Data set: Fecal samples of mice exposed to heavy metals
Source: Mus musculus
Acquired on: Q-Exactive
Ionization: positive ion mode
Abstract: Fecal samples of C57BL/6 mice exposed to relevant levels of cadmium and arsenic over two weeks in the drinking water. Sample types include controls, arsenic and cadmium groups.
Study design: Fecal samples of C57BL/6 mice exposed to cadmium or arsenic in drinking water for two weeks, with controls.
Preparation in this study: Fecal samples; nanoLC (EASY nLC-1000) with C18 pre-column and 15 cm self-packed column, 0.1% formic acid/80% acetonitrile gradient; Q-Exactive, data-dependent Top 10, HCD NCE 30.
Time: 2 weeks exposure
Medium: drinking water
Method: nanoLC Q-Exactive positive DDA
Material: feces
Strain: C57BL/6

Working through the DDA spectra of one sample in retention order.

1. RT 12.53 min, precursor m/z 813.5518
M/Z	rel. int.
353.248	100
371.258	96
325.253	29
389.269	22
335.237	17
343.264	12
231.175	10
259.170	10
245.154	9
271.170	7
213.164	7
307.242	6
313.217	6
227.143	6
The ion is C48H77O10+. Class: Steroids and steroid derivatives.
Chance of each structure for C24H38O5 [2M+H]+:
- 30% 3-alpha-7-beta-12-keto, CC(CCC(=O)O)C1CCC2C3C(O)CC4CC(O)CCC4(C)C3CC(=O)C12C
- 70% none of these
Peak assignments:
- 213.164 C16H21+
- 227.143 C16H19O+
- 231.175 C16H23O+
- 245.154 C16H21O2+
- 259.170 C17H23O2+
- 271.170 C18H23O2+
- 307.242 C23H31+
- 313.217 C21H29O2+
- 325.253 C23H33O+
- 335.237 C24H31O+
- 343.264 C23H35O2+
- 353.248 C24H33O2+
- 371.258 C24H35O3+
- 389.269 C24H37O4+

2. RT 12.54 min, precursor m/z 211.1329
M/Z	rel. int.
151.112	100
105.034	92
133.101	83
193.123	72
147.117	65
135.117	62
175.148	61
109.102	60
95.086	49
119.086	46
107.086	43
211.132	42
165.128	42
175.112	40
The ion is C12H19O3+.
Peak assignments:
- 95.086 C7H11+
- 105.034 C7H5O+
- 107.086 C8H11+
- 109.102 C8H13+
- 119.086 C9H11+ loss of C3H8O3
- 133.101 C10H13+ loss of C2H6O3
- 135.117 C10H15+ loss of C2H4O3
- 147.117 C11H15+ loss of CH2O2 + H2O
- 151.112 C10H15O+ loss of C2H4O2
- 165.128 C11H17O+ loss of CH2O2
- 175.112 C12H15O+ loss of 2 H2O
- 193.123 C12H17O2+ loss of H2O
- 211.132 C12H19O3+ (precursor)

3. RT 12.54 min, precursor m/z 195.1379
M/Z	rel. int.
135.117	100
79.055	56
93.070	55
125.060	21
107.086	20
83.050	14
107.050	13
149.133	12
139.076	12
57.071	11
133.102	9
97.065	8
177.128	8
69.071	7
The ion is C12H19O2+.
Peak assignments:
- 57.071 C4H9+
- 69.071 C5H9+
- 79.055 C6H7+
- 83.050 C5H7O+
- 93.070 C7H9+
- 97.065 C6H9O+ loss of C6H10O
- 107.050 C7H7O+ loss of C5H12O
- 107.086 C8H11+ loss of C4H8O2
- 125.060 C7H9O2+ loss of C5H10
- 133.102 C10H13+ loss of C2H6O2
- 135.117 C10H15+ loss of C2H4O2
- 139.076 C8H11O2+ loss of C4H8
- 149.133 C11H17+ loss of CH2O2
- 177.128 C12H17O+ loss of H2O

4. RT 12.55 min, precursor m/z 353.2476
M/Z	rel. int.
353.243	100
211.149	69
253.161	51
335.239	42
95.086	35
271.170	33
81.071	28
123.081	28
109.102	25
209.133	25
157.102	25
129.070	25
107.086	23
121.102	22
Unassigned.

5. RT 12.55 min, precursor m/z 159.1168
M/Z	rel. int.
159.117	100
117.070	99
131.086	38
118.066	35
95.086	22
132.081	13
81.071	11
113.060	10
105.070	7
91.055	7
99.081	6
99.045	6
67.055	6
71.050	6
The ion is C12H15+. May be an in-source fragment.
Peak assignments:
- 67.055 C5H7+ loss of C7H8
- 81.071 C6H9+ loss of C6H6
- 91.055 C7H7+ loss of C5H8
- 95.086 C7H11+ loss of C5H4
- 105.070 C8H9+ loss of C4H6
- 117.070 C9H9+ loss of C3H6
- 131.086 C10H11+ loss of C2H4
- 159.117 C12H15+ (precursor)

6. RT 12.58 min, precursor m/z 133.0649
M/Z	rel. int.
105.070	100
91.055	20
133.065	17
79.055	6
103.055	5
The ion is C9H9O+.
Peak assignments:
- 79.055 C6H7+ loss of C3H2O
- 91.055 C7H7+ loss of C2H2O
- 103.055 C8H7+ loss of CH2O
- 105.070 C8H9+ loss of CO
- 133.065 C9H9O+ (precursor)

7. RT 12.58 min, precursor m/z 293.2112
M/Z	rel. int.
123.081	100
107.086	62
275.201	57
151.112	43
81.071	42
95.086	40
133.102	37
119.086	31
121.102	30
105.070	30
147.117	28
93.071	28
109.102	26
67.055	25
The ion is C18H29O3+. Class: Fatty Acyls.
Peak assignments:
- 67.055 C5H7+
- 81.071 C6H9+
- 93.071 C7H9+
- 95.086 C7H11+
- 105.070 C8H9+
- 107.086 C8H11+
- 109.102 C8H13+
- 119.086 C9H11+
- 121.102 C9H13+
- 123.081 C8H11O+
- 133.102 C10H13+
- 147.117 C11H15+
- 151.112 C10H15O+
- 275.201 C18H27O2+ loss of H2O

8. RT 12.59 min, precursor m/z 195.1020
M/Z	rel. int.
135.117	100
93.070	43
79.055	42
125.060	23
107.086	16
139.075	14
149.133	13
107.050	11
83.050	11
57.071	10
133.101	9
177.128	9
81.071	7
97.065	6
The ion is C11H15O3+.
Peak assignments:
- 57.071 C4H9+
- 79.055 C6H7+
- 81.071 C6H9+
- 83.050 C5H7O+
- 93.070 C7H9+
- 97.065 C6H9O+ loss of C5H6O2
- 107.050 C7H7O+ loss of C4H8O2
- 107.086 C8H11+ loss of C3H4O3
- 125.060 C7H9O2+ loss of C4H6O
- 133.101 C10H13+ loss of CH2O3
- 139.075 C8H11O2+ loss of C3H4O

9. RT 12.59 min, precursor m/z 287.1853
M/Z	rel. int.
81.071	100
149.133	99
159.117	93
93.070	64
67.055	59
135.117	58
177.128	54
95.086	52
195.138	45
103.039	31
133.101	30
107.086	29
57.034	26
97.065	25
The ion is C15H27O5+.
Peak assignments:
- 57.034 C3H5O+
- 67.055 C5H7+
- 81.071 C6H9+
- 93.070 C7H9+
- 95.086 C7H11+
- 97.065 C6H9O+
- 103.039 C4H7O3+
- 107.086 C8H11+
- 133.101 C10H13+
- 135.117 C10H15+
- 149.133 C11H17+
- 159.117 C12H15+
- 177.128 C12H17O+
- 195.138 C12H19O2+ loss of C3H8O3

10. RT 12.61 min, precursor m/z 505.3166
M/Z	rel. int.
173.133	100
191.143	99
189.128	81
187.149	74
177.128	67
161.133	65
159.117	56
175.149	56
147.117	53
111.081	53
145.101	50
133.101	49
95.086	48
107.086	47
Likely formula C29H44O7 ([M+H]+, ion C29H45O7+).
Peak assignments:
- 95.086 C7H11+
- 107.086 C8H11+
- 111.081 C7H11O+
- 133.101 C10H13+
- 145.101 C11H13+
- 147.117 C11H15+
- 159.117 C12H15+
- 161.133 C12H17+
- 173.133 C13H17+
- 175.149 C13H19+
- 177.128 C12H17O+
- 187.149 C14H19+
- 189.128 C13H17O+
- 191.143 C13H19O+

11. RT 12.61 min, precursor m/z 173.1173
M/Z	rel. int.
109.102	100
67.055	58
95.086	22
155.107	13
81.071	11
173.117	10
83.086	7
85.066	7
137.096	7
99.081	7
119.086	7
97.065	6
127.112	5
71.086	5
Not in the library, but it fragments like FA 9:2 offset by +18.0106 = +H2O. That gives C9H17O3+. Likely change: water added: a hydrated form, or a less dehydrated ion of the same compound. The link is tentative.
Peak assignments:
- 67.055 C5H7+
- 81.071 C6H9+ loss of C3H8O3
- 83.086 C6H11+ loss of C3H6O3
- 85.066 C5H9O+ loss of C4H8O2
- 95.086 C7H11+ loss of C2H6O3
- 97.065 C6H9O+ loss of C3H8O2
- 99.081 C6H11O+ loss of C3H6O2
- 109.102 C8H13+ loss of CH2O2 + H2O
- 119.086 C9H11+ loss of 3 H2O
- 127.112 C8H15O+ loss of CH2O2
- 137.096 C9H13O+ loss of 2 H2O
- 155.107 C9H15O2+ loss of H2O
- 173.117 C9H17O3+ (precursor)

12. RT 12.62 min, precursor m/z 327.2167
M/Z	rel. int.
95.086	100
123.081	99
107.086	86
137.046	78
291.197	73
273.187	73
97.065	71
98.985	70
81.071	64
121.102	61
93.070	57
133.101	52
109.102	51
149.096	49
Likely formula C18H30O5 ([M+H]+, ion C18H31O5+).
Peak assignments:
- 81.071 C6H9+
- 93.070 C7H9+
- 95.086 C7H11+
- 97.065 C6H9O+
- 107.086 C8H11+
- 109.102 C8H13+
- 121.102 C9H13+
- 123.081 C8H11O+
- 133.101 C10H13+
- 149.096 C10H13O+
- 273.187 C18H25O2+ loss of 3 H2O
- 291.197 C18H27O3+ loss of 2 H2O

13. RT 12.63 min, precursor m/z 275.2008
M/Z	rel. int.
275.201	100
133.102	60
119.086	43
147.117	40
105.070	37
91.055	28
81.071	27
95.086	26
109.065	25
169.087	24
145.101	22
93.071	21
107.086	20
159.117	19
The ion is C18H27O2+. Class: Fatty Acyls.
Peak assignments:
- 81.071 C6H9+
- 91.055 C7H7+
- 93.071 C7H9+
- 95.086 C7H11+
- 105.070 C8H9+
- 107.086 C8H11+
- 109.065 C7H9O+
- 119.086 C9H11+
- 133.102 C10H13+
- 145.101 C11H13+
- 147.117 C11H15+
- 159.117 C12H15+
- 275.201 C18H27O2+ (precursor)

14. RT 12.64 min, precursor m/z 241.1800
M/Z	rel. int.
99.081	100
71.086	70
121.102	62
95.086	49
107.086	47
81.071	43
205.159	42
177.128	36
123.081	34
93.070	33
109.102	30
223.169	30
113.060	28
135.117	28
The ion is C14H25O3+.
Peak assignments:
- 71.086 C5H11+
- 81.071 C6H9+
- 93.070 C7H9+
- 95.086 C7H11+
- 99.081 C6H11O+
- 107.086 C8H11+
- 109.102 C8H13+
- 113.060 C6H9O2+
- 121.102 C9H13+
- 123.081 C8H11O+
- 135.117 C10H15+
- 177.128 C12H17O+ loss of C2H8O2
- 205.159 C14H21O+ loss of 2 H2O
- 223.169 C14H23O2+ loss of H2O

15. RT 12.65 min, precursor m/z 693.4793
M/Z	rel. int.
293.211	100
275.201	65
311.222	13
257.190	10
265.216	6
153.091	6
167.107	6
The ion is C36H69O12+. Class: Fatty Acyls.
Chance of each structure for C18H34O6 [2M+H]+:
- 20% Phloionic acid, O=C(O)CCCCCCCC(O)C(O)CCCCCCCC(=O)O
- 80% none of these
Peak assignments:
- 153.091 C9H13O2+
- 167.107 C10H15O2+
- 257.190 C18H25O+
- 265.216 C17H29O2+
- 275.201 C18H27O2+
- 293.211 C18H29O3+
- 311.222 C18H31O4+

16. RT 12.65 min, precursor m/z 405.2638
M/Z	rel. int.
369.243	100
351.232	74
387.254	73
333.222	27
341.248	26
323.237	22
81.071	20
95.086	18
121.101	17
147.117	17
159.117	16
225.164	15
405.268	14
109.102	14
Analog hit: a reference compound | CC(CCC(=O)O)C1CCC2C3C(=O)C(O)C4CC(O)CCC4(C)C3CCC12C | [M+H]+ | delta -2.0157 | -H2. Ion C24H37O5+, neutral C24H36O5. The formula is firmer than the structure.
Peak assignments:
- 81.071 C6H9+
- 95.086 C7H11+
- 109.102 C8H13+
- 121.101 C9H13+
- 147.117 C11H15+
- 159.117 C12H15+
- 225.164 C17H21+
- 323.237 C23H31O+ loss of CH6O4
- 333.222 C24H29O+ loss of H8O4
- 341.248 C23H33O2+ loss of CH2O2 + H2O
- 351.232 C24H31O2+ loss of 3 H2O
- 369.243 C24H33O3+ loss of 2 H2O
- 387.254 C24H35O4+ loss of H2O
- 405.268 C24H37O5+ (precursor)

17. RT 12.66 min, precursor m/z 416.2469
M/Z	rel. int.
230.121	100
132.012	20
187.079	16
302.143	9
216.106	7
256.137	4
Formula only (level 4): C21H37NO5S, [M+H]+.
Peak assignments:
- 132.012 C4H6NO2S+
- 187.079 C9H15O2S+
- 216.106 C10H18NO2S+
- 230.121 C11H20NO2S+
- 256.137 C13H22NO2S+
- 302.143 C14H24NO4S+

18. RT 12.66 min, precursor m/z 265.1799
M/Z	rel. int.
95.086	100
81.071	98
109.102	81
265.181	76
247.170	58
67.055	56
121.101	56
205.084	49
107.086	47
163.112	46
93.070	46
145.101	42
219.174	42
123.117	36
The ion is C16H25O3+.
Peak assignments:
- 67.055 C5H7+
- 81.071 C6H9+
- 93.070 C7H9+
- 95.086 C7H11+
- 107.086 C8H11+
- 109.102 C8H13+
- 121.101 C9H13+
- 123.117 C9H15+
- 145.101 C11H13+
- 163.112 C11H15O+
- 219.174 C15H23O+ loss of CH2O2
- 247.170 C16H23O2+ loss of H2O
- 265.181 C16H25O3+ (precursor)

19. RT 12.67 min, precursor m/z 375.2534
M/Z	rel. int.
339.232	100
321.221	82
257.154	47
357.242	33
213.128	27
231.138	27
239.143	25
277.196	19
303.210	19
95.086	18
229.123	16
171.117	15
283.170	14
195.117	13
Level 3: related to the [M+H-H2O]+ ion of a known compound, CC(C=CC(=O)O)C1CCC2C3C(O)C(O)C4CC(O)CCC4(C)C3CCC12C, with -CH2 (-14.0157 Da). Ion formula C23H35O4+. Treat the relationship as a lead only.
Peak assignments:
- 171.117 C13H15+
- 195.117 C15H15+
- 213.128 C15H17O+
- 229.123 C15H17O2+
- 231.138 C15H19O2+
- 257.154 C17H21O2+
- 277.196 C21H25+ loss of C2H10O4
- 321.221 C23H29O+ loss of 3 H2O
- 339.232 C23H31O2+ loss of 2 H2O
- 357.242 C23H33O3+ loss of H2O

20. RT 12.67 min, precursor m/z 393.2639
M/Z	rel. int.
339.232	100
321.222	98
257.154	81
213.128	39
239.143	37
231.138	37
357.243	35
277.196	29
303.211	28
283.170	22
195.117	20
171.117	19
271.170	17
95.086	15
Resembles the [M+H]+ spectrum of a known compound (CC(C=CC(=O)O)C1CCC2C3C(O)C(O)C4CC(O)CCC4(C)C3CCC12C, m/z 407.2792); the precursor differs by -CH2. That gives C23H36O5 ([M+H]+). Probably one CH2 fewer (demethylated form or lower homolog); the site is not known. Treat the relationship as a lead only.
Peak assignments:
- 171.117 C13H15+
- 195.117 C15H15+
- 213.128 C15H17O+
- 231.138 C15H19O2+
- 277.196 C21H25+
- 303.211 C23H27+ loss of H10O5
- 321.222 C23H29O+ loss of H8O4
- 339.232 C23H31O2+ loss of 3 H2O
- 357.243 C23H33O3+ loss of 2 H2O

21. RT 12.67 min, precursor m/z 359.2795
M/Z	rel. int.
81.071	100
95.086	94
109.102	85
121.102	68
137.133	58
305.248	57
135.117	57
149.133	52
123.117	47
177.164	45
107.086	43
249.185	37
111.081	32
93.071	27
Likely formula C20H38O5 ([M+H]+, ion C20H39O5+).
Peak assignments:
- 81.071 C6H9+
- 93.071 C7H9+
- 95.086 C7H11+
- 107.086 C8H11+
- 109.102 C8H13+
- 111.081 C7H11O+
- 121.102 C9H13+
- 123.117 C9H15+
- 135.117 C10H15+
- 137.133 C10H17+
- 149.133 C11H17+
- 177.164 C13H21+
- 305.248 C20H33O2+ loss of 3 H2O

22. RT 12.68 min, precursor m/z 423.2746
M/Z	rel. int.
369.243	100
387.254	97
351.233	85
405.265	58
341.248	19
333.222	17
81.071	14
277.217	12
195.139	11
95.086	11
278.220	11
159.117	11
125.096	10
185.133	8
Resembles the [M+H]+ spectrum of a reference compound (CC(CCC(=O)O)C1CCC2C3C(=O)C(O)C4CC(O)CCC4(C)C3CCC12C, m/z 407.2792); the precursor differs by +O. Formula C24H38O6, [M+H]+. The link is tentative.
Peak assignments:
- 81.071 C6H9+
- 95.086 C7H11+
- 125.096 C8H13O+
- 159.117 C12H15+
- 185.133 C14H17+
- 195.139 C12H19O2+
- 333.222 C24H29O+ loss of H10O5
- 341.248 C23H33O2+ loss of CH6O4
- 351.233 C24H31O2+ loss of H8O4
- 369.243 C24H33O3+ loss of 3 H2O
- 387.254 C24H35O4+ loss of 2 H2O
- 405.265 C24H37O5+ loss of H2O

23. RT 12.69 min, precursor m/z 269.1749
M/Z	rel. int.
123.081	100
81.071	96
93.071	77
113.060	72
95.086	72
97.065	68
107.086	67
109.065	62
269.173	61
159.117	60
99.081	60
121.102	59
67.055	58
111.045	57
Not annotated.

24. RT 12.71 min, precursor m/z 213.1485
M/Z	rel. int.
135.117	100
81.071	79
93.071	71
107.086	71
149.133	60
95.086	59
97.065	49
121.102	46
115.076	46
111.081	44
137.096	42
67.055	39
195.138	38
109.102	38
The ion is C12H21O3+.
Peak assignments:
- 67.055 C5H7+
- 81.071 C6H9+
- 93.071 C7H9+
- 95.086 C7H11+
- 97.065 C6H9O+
- 107.086 C8H11+
- 109.102 C8H13+
- 111.081 C7H11O+
- 115.076 C6H11O2+ loss of C6H10O
- 121.102 C9H13+ loss of C3H8O3
- 135.117 C10H15+ loss of C2H6O3
- 137.096 C9H13O+ loss of C3H8O2
- 149.133 C11H17+ loss of CH2O2 + H2O
- 195.138 C12H19O2+ loss of H2O

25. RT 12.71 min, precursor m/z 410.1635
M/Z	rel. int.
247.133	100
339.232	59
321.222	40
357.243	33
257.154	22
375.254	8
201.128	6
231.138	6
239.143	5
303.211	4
No annotation.

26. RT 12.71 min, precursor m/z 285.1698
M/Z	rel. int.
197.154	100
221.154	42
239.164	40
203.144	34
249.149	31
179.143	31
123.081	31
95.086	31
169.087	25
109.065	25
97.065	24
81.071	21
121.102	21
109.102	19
Likely formula C15H24O5 ([M+H]+, ion C15H25O5+).
Chance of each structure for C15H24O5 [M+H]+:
- 28% Dihydroartemisinin, CC1CCC2C(C)C(O)OC3OC4(C)CCC1C32OO4
- 14% CC1CCC2C(C)C(O)OC3OCC4(C)CC1C32OO4
- 9% CC(C=O)C1CCC(C)C2CCC3(C)OOC12C(O)O3
- 4% CC1CCC2C(C)(O)COC3OC4(C)CCC1C32OO4
- 4% CC1C2CCCC3CCC4(C)OOC32C(O4)OC1(C)O
- 41% none of these
Peak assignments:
- 81.071 C6H9+
- 95.086 C7H11+
- 97.065 C6H9O+
- 109.065 C7H9O+
- 109.102 C8H13+
- 121.102 C9H13+
- 123.081 C8H11O+
- 169.087 C9H13O3+
- 179.143 C12H19O+
- 197.154 C12H21O2+ loss of C3H4O3
- 203.144 C14H19O+ loss of CH6O4
- 221.154 C14H21O2+ loss of CH2O2 + H2O
- 239.164 C14H23O3+ loss of CH2O2
- 249.149 C15H21O3+ loss of 2 H2O

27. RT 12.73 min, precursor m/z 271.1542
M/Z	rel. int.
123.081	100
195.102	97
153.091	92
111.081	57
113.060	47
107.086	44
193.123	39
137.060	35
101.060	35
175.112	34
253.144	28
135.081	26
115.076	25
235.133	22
The ion is C14H23O5+.
Peak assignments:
- 101.060 C5H9O2+
- 107.086 C8H11+
- 111.081 C7H11O+
- 113.060 C6H9O2+
- 115.076 C6H11O2+
- 123.081 C8H11O+
- 135.081 C9H11O+
- 137.060 C8H9O2+
- 153.091 C9H13O2+
- 175.112 C12H15O+ loss of C2H8O4
- 193.123 C12H17O2+ loss of C2H6O3
- 195.102 C11H15O3+ loss of C3H8O2
- 235.133 C14H19O3+ loss of 2 H2O
- 253.144 C14H21O4+ loss of H2O

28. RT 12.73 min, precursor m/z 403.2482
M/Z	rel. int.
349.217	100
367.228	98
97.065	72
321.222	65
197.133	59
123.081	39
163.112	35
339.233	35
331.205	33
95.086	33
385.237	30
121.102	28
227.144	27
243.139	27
The ion is C24H35O5+. Class: Steroids and steroid derivatives.
Peak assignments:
- 95.086 C7H11+
- 97.065 C6H9O+
- 121.102 C9H13+
- 123.081 C8H11O+
- 163.112 C11H15O+
- 197.133 C15H17+
- 227.144 C16H19O+
- 243.139 C16H19O2+
- 321.222 C23H29O+ loss of CH6O4
- 331.205 C24H27O+ loss of H8O4
- 339.233 C23H31O2+ loss of CH2O2 + H2O
- 349.217 C24H29O2+ loss of 3 H2O
- 367.228 C24H31O3+ loss of 2 H2O

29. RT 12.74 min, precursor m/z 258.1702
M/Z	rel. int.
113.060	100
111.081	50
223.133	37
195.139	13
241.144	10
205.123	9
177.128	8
The ion is C13H24NO4+. Class: Lactones.
Peak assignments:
- 111.081 C7H11O+
- 113.060 C6H9O2+
- 177.128 C12H17O+ loss of CH7NO3
- 195.139 C12H19O2+ loss of CH5NO2
- 205.123 C13H17O2+ loss of 2 H2O + NH3
- 223.133 C13H19O3+ loss of H2O + NH3
- 241.144 C13H21O4+ loss of NH3

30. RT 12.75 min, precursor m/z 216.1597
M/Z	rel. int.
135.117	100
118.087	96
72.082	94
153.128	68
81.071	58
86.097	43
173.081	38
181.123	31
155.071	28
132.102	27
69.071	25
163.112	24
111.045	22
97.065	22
The ion is C11H22NO3+. Class: Carboxylic acids and derivatives.
Peak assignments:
- 69.071 C5H9+
- 72.082 C4H10N+
- 81.071 C6H9+
- 86.097 C5H12N+
- 97.065 C6H9O+
- 111.045 C6H7O2+
- 118.087 C5H12NO2+ loss of C6H10O
- 132.102 C6H14NO2+ loss of C5H8O
- 135.117 C10H15+ loss of CH7NO3
- 153.128 C10H17O+ loss of CH5NO2
- 163.112 C11H15O+ loss of 2 H2O + NH3
- 181.123 C11H17O2+ loss of H2O + NH3

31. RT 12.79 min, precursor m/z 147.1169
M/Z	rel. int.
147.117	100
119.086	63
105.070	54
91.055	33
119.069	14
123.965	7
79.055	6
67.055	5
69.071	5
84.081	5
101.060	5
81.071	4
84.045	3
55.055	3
The ion is C11H15+.
Peak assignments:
- 55.055 C4H7+ loss of C7H8
- 67.055 C5H7+ loss of C6H8
- 69.071 C5H9+ loss of C6H6
- 79.055 C6H7+ loss of C5H8
- 81.071 C6H9+ loss of C5H6
- 91.055 C7H7+ loss of C4H8
- 105.070 C8H9+ loss of C3H6
- 119.086 C9H11+ loss of C2H4
- 147.117 C11H15+ (precursor)

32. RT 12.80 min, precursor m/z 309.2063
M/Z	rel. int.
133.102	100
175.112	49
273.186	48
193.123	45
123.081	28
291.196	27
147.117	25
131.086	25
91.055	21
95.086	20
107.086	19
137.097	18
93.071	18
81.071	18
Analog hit: FA 18:2;O3 | [M+H-H2O]+ | delta -2.0157 | -H2. Ion formula C18H29O4+. The formula is firmer than the structure.
Peak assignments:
- 81.071 C6H9+
- 91.055 C7H7+
- 93.071 C7H9+
- 95.086 C7H11+
- 107.086 C8H11+
- 123.081 C8H11O+
- 131.086 C10H11+
- 133.102 C10H13+
- 137.097 C9H13O+
- 147.117 C11H15+
- 175.112 C12H15O+
- 193.123 C12H17O2+
- 273.186 C18H25O2+ loss of 2 H2O
- 291.196 C18H27O3+ loss of H2O

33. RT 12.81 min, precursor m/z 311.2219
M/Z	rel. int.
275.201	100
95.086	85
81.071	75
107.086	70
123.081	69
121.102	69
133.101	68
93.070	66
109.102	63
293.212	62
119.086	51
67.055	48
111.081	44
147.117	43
The ion is C18H31O4+. Class: Fatty Acyls.
Peak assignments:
- 67.055 C5H7+
- 81.071 C6H9+
- 93.070 C7H9+
- 95.086 C7H11+
- 107.086 C8H11+
- 109.102 C8H13+
- 111.081 C7H11O+
- 119.086 C9H11+
- 121.102 C9H13+
- 123.081 C8H11O+
- 133.101 C10H13+
- 147.117 C11H15+
- 275.201 C18H27O2+ loss of 2 H2O
- 293.212 C18H29O3+ loss of H2O
